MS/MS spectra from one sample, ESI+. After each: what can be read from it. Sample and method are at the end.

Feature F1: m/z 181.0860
117.044[37]  121.065[54] [C8H9O+ loss of C2H4O2]  121.918[7]  122.076[23]  134.069[41]  138.070[23]  138.090[6]  141.054[42] [C7H9O3+ loss of C3H4]  163.074[100] [C10H11O2+ loss of H2O]  163.131[7]  163.807[18]  181.087[41] [precursor]
What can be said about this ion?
Likely formula C10H12O3 ([M+H]+, ion C10H13O3+). Eluted at 2.9 min.
Possible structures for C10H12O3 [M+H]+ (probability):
  3-(3-Methoxyphenyl)propionic acid, COc1cccc(CCC(=O)O)c1 0.18
  (4-Acetylphenyl)-1,2-ethanediol, CC(=O)c1ccc(C(O)CO)cc1 0.06
  1-acetyl-2,4-dimethoxybenzene, COc1ccc(C(C)=O)c(OC)c1 0.04
  not listed 0.72

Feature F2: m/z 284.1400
115.086[10] [C5H11N2O+ loss of C11H7NO]  118.065[11] [C8H8N+ loss of C8H10N2O2]  130.065[93] [C9H8N+ loss of C7H10N2O2]  130.119[8]  130.862[3]  130.877[4]  131.069[4]  131.079[2]  132.080[4] [C9H10N+ loss of C7H8N2O2]  155.064[2]  156.073[3]  170.059[14] [C11H8NO+ loss of C5H10N2O]  171.060[4]  220.057[2]  239.116[4] [C15H15N2O+ loss of CH3NO]  284.139[100] [precursor]
Best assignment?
Tentative: cyclo(L-Trp-L-Pro) (C16H17N3O2, [M+H]+), c12ccccc1[nH]cc2CC1NC(=O)C2CCCN2C1=O, or a close isomer. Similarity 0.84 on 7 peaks. Eluted at 2.1 min.

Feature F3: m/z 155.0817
127.078[16]  137.070[36] [C7H9N2O+ loss of H2O]  137.098[5]  155.081[100] [precursor]
Identity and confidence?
Likely formula C7H10N2O2 ([M+H]+, ion C7H11N2O2+). Eluted at 0.5 min.
Possible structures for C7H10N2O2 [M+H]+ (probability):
  5-(hydroxymethyl)-1-methyl-2-methylidenepyrimidin-4-one, C=C1NC(=O)C(CO)=CN1C 0.12
  5,8-diazaspiro[2.6]nonane-4,9-dione, O=C1NCCNC(=O)C12CC2 0.03
  not listed 0.85

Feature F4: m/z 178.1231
105.070[100] [C8H9+ loss of C3H7NO]  105.109[2]  122.097[44] [C8H12N+ loss of C3H4O]  178.122[22] [precursor]
Identity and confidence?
Likely formula C11H15NO ([M+H]+, ion C11H16NO+). Eluted at 2.4 min.
Possible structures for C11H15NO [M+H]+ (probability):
  N-Phenethylpropionamide, CCC(=O)NCCc1ccccc1 0.12
  not listed 0.88

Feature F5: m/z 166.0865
103.054[78] [C8H7+ loss of CH5NO2]  103.097[3]  120.080[100] [C8H10N+ phenylalanine immonium]  120.122[2]  131.047[10]
What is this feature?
[M+H]+ of C9H11NO2: Phenylalanine, NC(Cc1ccccc1)C(=O)O. Class: Carboxylic acids and derivatives. Eluted at 0.8 min.
Possible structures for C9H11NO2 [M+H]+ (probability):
  Phenylalanine, NC(Cc1ccccc1)C(=O)O 0.93
  not listed 0.07

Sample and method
Source: Salinispora goodfellowii
Acquired on: 6520 Quadrupole Time-of-Flight LC/MS
Preparation in this study: Cultures grown in A1 medium, extracted with ethyl acetate at day 7 and 12; LC-MS on an Agilent 6520 Q-TOF, positive ionization.
This injection: medium: A1 medium; strain: CNY_666; extract: ethyl acetate; setting: isolation site: Madeira Islands; time: day 7
Study: Salinispora chemotyping project
Tags: salinispora
MassIVE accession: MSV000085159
